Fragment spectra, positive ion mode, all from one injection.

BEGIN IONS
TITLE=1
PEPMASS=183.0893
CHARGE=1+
91.0538 37 C7H7+ loss of C5H4N2
115.0540 188 C9H7+ loss of C3H4N2
116.0566 20
142.0407 32
142.0645 52 C10H8N+ loss of C2H3N
151.0464 50
160.0519 79
168.0682 50 C11H8N2+•
169.0584 54
183.0914 999 C12H11N2+ precursor
END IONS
[M+H]+ of C12H10N2: Harman, Cc1nccc2c1[nH]c1ccccc12. Estimated probability 0.92. Retention 4.4 min.
Possible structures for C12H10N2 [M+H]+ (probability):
  Harman, Cc1nccc2c1[nH]c1ccccc12, p=92%
  something else, p=8%

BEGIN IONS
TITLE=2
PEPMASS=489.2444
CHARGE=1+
70.0644 66 C4H8N+
120.0800 121 C8H10N+
154.0731 32
217.1328 35
245.1278 999 C14H17N2O2+
246.1312 152
END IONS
Ion formula C28H33N4O4+; adduct and structure open. Class: Carboxylic acids and derivatives. Estimated probability 1.00. Retention 4.5 min.

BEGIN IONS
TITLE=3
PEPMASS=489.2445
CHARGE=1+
70.0644 62 C4H8N+
120.0800 122 C8H10N+
154.0729 31
217.1329 38
245.1277 999 C14H17N2O2+
246.1311 155
END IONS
Ion formula C28H33N4O4+; adduct and structure open. Estimated probability 1.00. Retention 4.5 min.

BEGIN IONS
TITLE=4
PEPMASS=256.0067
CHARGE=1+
138.0547 157 C7H8NO2+
150.0657 57
164.0162 182 C8H6NOS+ loss of C2H4O2S
166.0320 100 C8H8NOS+ loss of C2H2O2S
177.0244 67
194.9811 43
209.1073 39
210.0041 999 C9H8NOS2+ loss of CH2O2
211.0070 99
211.9993 60
238.0008 53
256.0098 514 C10H10NO3S2+ precursor
END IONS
Likely formula C10H9NO3S2 ([M+H]+, ion C10H10NO3S2+). Estimated probability 0.99. Retention 4.5 min.
Possible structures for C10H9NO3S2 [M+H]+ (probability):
  2-[(6-methoxy-1,3-benzothiazol-2-yl)sulfanyl]acetic acid, COc1ccc2nc(SCC(=O)O)sc2c1, p=46%
  2-[(5-methoxy-1,3-benzothiazol-2-yl)sulfanyl]acetic acid, COc1ccc2sc(SCC(=O)O)nc2c1, p=10%
  something else, p=44%

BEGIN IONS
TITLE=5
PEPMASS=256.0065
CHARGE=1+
110.0602 44 C6H8NO+
138.0542 176 C7H8NO2+
150.0668 41
164.0161 177 C8H6NOS+ loss of C2H4O2S
166.0319 113 C8H8NOS+ loss of C2H2O2S
177.0244 48
194.9790 41
210.0039 999 C9H8NOS2+ loss of CH2O2
211.0062 111
212.0008 71
237.9994 55 C10H8NO2S2+ loss of H2O
256.0099 542 C10H10NO3S2+ precursor
END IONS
Likely formula C10H9NO3S2 ([M+H]+, ion C10H10NO3S2+). Estimated probability 0.99. Retention 4.6 min.
Possible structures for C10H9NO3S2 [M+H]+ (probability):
  2-[(6-methoxy-1,3-benzothiazol-2-yl)sulfanyl]acetic acid, COc1ccc2nc(SCC(=O)O)sc2c1, p=46%
  2-[(5-methoxy-1,3-benzothiazol-2-yl)sulfanyl]acetic acid, COc1ccc2sc(SCC(=O)O)nc2c1, p=10%
  something else, p=44%

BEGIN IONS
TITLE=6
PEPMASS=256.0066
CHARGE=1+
138.0547 175 C7H8NO2+
164.0155 187 C8H6NOS+ loss of C2H4O2S
166.0316 99 C8H8NOS+ loss of C2H2O2S
166.9852 32
176.0161 45 C9H6NOS+ loss of CH4O2S
177.0228 50
194.9802 50
210.0036 999 C9H8NOS2+ loss of CH2O2
211.0060 111
212.0009 67
237.9982 51 C10H8NO2S2+ loss of H2O
256.0095 439 C10H10NO3S2+ precursor
END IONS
Likely formula C10H9NO3S2 ([M+H]+, ion C10H10NO3S2+). Estimated probability 0.99. Retention 4.6 min.
Possible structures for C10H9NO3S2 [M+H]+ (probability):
  2-[(6-methoxy-1,3-benzothiazol-2-yl)sulfanyl]acetic acid, COc1ccc2nc(SCC(=O)O)sc2c1, p=46%
  2-[(5-methoxy-1,3-benzothiazol-2-yl)sulfanyl]acetic acid, COc1ccc2sc(SCC(=O)O)nc2c1, p=10%
  something else, p=44%

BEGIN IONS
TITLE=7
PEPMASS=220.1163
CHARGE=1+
125.0448 68 C4H5N4O+ loss of C6H9N
136.0616 49 C5H6N5+ loss of C5H8O
152.0562 999 C5H6N5O+ loss of C5H8
153.0576 71
164.0565 636 C6H6N5O+ loss of C4H8
220.1190 479 C10H14N5O+ precursor
END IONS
Likely formula C10H13N5O ([M+H]+, ion C10H14N5O+). Estimated probability 0.99. Retention 4.6 min.
Possible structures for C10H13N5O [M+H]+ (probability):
  8-oxo-isopentenyladenine, CC(C)=CCNc1ncnc2[nH]c(=O)[nH]c12, p=42%
  6-(3-methylbut-2-enylimino)-3,5-dihydropurin-2-one, CC(C)=CCN=C1NC(=O)NC2=NC=NC21, p=18%
  something else, p=40%

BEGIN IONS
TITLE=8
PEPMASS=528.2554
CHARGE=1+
120.0807 49 C8H10N+
130.0644 822 C9H8N+
131.0677 72
132.0795 53
170.0589 41 C11H8NO+
245.1283 318 C14H17N2O2+
246.1310 40
284.1391 999 C16H18N3O2+
285.1422 178
END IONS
Ion formula C30H34N5O4+; adduct and structure open. Class: Carboxylic acids and derivatives. Estimated probability 0.96. Retention 4.6 min.

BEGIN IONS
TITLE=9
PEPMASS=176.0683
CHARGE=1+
103.0543 111 C8H7+ loss of C2H3NO2
120.0796 31
130.0646 999 C9H8N+ loss of CH2O2
131.0680 99
148.0754 193 C9H10NO+ loss of CO
174.0368 44
176.0702 121 C10H10NO2+ precursor
END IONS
Likely formula C10H9NO2 ([M+H]+, ion C10H10NO2+). Estimated probability 0.98. Retention 4.7 min.
Possible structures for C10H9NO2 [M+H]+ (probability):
  Indole-3-acetic acid, O=C(O)Cc1c[nH]c2ccccc12, p=35%
  something else, p=65%

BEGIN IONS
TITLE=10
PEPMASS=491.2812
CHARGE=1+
70.0645 253 C4H8N+
120.0794 44
136.0750 317 C8H10NO+
229.1545 999 C11H21N2O3+
230.1570 121
235.1443 46 C13H19N2O2+
245.1280 270 C14H17N2O2+
246.1312 63
263.1388 38
END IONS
Ion formula C25H39N4O6+; adduct and structure open. Estimated probability 0.91. Retention 4.8 min.

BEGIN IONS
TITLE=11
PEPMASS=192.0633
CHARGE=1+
78.9666 83
92.0485 52 C6H6N+
94.0646 454 C6H8N+ loss of C4H2O3
101.0220 57
106.0643 170 C7H8N+ loss of C3H2O3
106.9981 115
120.0434 120 C7H6NO+ loss of C3H4O2
120.0807 104 C8H10N+ loss of C2O3
128.0480 64
130.0645 991 C9H8N+ loss of CH2O3
132.0440 100 C8H6NO+ loss of C2H4O2
146.0594 408 C9H8NO+ loss of CH2O2
147.0591 114
148.0750 999 C9H10NO+ loss of CO2
150.0537 65 C8H8NO2+ loss of C2H2O
174.0369 74
174.0553 85 C10H8NO2+ loss of H2O
176.0698 386
END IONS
Likely formula C10H9NO3 ([M+H]+, ion C10H10NO3+). Estimated probability 0.75. Retention 4.8 min.

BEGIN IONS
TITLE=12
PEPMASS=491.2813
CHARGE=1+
70.0647 204 C4H8N+
136.0752 243 C8H10NO+
229.1543 999 C11H21N2O3+
230.1575 120
235.1434 57 C13H19N2O2+
245.1278 71 C14H17N2O2+
END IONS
Ion formula C25H39N4O6+; adduct and structure open. Estimated probability 1.00. Retention 4.8 min.

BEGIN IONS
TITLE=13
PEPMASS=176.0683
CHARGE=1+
103.0536 93 C8H7+ loss of C2H3NO2
130.0644 999 C9H8N+ loss of CH2O2
131.0676 85
148.0753 312 C9H10NO+ loss of CO
149.0776 37
174.0367 40
176.0697 119 C10H10NO2+ precursor
END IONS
Likely formula C10H9NO2 ([M+H]+, ion C10H10NO2+). Estimated probability 0.97. Retention 4.8 min.
Possible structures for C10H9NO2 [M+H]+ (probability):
  Indole-3-acetic acid, O=C(O)Cc1c[nH]c2ccccc12, p=34%
  something else, p=66%

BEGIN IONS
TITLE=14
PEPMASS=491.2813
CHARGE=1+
70.0646 216 C4H8N+
72.0800 32
136.0750 261 C8H10NO+
229.1541 999 C11H21N2O3+
230.1576 99
235.1431 50 C13H19N2O2+
263.1394 32
END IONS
Ion formula C25H39N4O6+; adduct and structure open. Estimated probability 1.00. Retention 4.8 min.

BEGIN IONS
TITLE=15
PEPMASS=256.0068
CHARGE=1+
138.0548 146 C7H8NO2+
150.0653 38
164.0160 205 C8H6NOS+ loss of C2H4O2S
166.0318 130 C8H8NOS+ loss of C2H2O2S
176.0164 31
177.0231 47
194.9807 47
210.0039 999 C9H8NOS2+ loss of CH2O2
211.0054 148
212.0005 78
237.9982 84 C10H8NO2S2+ loss of H2O
256.0092 512 C10H10NO3S2+ precursor
END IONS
Likely formula C10H9NO3S2 ([M+H]+, ion C10H10NO3S2+). Estimated probability 0.99. Retention 4.9 min.
Possible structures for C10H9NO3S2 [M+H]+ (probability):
  2-[(6-methoxy-1,3-benzothiazol-2-yl)sulfanyl]acetic acid, COc1ccc2nc(SCC(=O)O)sc2c1, p=46%
  2-[(5-methoxy-1,3-benzothiazol-2-yl)sulfanyl]acetic acid, COc1ccc2sc(SCC(=O)O)nc2c1, p=10%
  something else, p=44%

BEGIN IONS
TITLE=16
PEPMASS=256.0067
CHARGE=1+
138.0544 137 C7H8NO2+
164.0164 216 C8H6NOS+ loss of C2H4O2S
166.0322 121 C8H8NOS+ loss of C2H2O2S
176.0167 48 C9H6NOS+ loss of CH4O2S
177.0239 47
194.9805 39
210.0041 999 C9H8NOS2+ loss of CH2O2
211.0057 138
212.0013 75
237.9988 68 C10H8NO2S2+ loss of H2O
256.0094 469 C10H10NO3S2+ precursor
END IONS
Likely formula C10H9NO3S2 ([M+H]+, ion C10H10NO3S2+). Estimated probability 0.99. Retention 4.9 min.
Possible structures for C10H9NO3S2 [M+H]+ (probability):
  2-[(6-methoxy-1,3-benzothiazol-2-yl)sulfanyl]acetic acid, COc1ccc2nc(SCC(=O)O)sc2c1, p=46%
  2-[(5-methoxy-1,3-benzothiazol-2-yl)sulfanyl]acetic acid, COc1ccc2sc(SCC(=O)O)nc2c1, p=10%
  something else, p=44%

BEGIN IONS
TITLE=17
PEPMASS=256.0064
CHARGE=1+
138.0548 132 C7H8NO2+
164.0163 220 C8H6NOS+ loss of C2H4O2S
166.0320 126 C8H8NOS+ loss of C2H2O2S
177.0233 50
194.9813 59
210.0041 999 C9H8NOS2+ loss of CH2O2
211.0059 131
212.0009 58
237.9990 60 C10H8NO2S2+ loss of H2O
256.0098 512 C10H10NO3S2+ precursor
END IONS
Likely formula C10H9NO3S2 ([M+H]+, ion C10H10NO3S2+). Estimated probability 0.99. Retention 4.9 min.
Possible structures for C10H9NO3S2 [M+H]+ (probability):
  2-[(6-methoxy-1,3-benzothiazol-2-yl)sulfanyl]acetic acid, COc1ccc2nc(SCC(=O)O)sc2c1, p=46%
  2-[(5-methoxy-1,3-benzothiazol-2-yl)sulfanyl]acetic acid, COc1ccc2sc(SCC(=O)O)nc2c1, p=10%
  something else, p=44%

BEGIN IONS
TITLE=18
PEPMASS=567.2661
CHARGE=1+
130.0643 679 C9H8N+
131.0670 72
132.0799 49 C9H10N+
170.0607 62 C11H8NO+
284.1389 999 C16H18N3O2+
285.1421 142
END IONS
Ion formula C32H35N6O4+; adduct and structure open. Class: Carboxylic acids and derivatives. Estimated probability 1.00. Retention 5.0 min.

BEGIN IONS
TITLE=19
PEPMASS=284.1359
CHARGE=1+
130.0646 999 C9H8N+
131.0680 84
132.0801 49 C9H10N+
170.0600 54 C11H8NO+
198.0040 125
240.0150 40
284.1389 185 C16H18N3O2+ precursor
END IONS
cyclo(L-Trp-L-Pro), O=C1NC(Cc2c[nH]c3ccccc23)C(=O)N2CCCC12 or a close isomer (C16H17N3O2, [M+H]+). Class: Carboxylic acids and derivatives. Estimated probability 0.97. Retention 5.0 min.
Possible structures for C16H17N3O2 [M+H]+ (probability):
  cyclo(L-Trp-L-Pro), O=C1NC(Cc2c[nH]c3ccccc23)C(=O)N2CCCC12, p=97%
  something else, p=3%

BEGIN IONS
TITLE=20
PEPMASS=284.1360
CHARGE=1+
130.0647 999 C9H8N+
131.0683 84
132.0804 55 C9H10N+
159.0917 36
170.0605 60 C11H8NO+
198.0035 188
225.9988 32
240.0140 113
284.1398 238 C16H18N3O2+ precursor
END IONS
cyclo(L-Trp-L-Pro), O=C1NC(Cc2c[nH]c3ccccc23)C(=O)N2CCCC12 or a close isomer (C16H17N3O2, [M+H]+). Estimated probability 0.96. Retention 5.0 min.
Possible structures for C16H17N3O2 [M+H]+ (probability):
  cyclo(L-Trp-L-Pro), O=C1NC(Cc2c[nH]c3ccccc23)C(=O)N2CCCC12, p=96%
  something else, p=4%

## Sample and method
Species: Burkholderia
Instrument: impact
Strain: Burkholderia cenocepacia J2315
Genotype: wild type
Medium: LB
Extract: ethyl acetate
Time: 48 h
Project: Burkholderia trimethoprim LB
Repository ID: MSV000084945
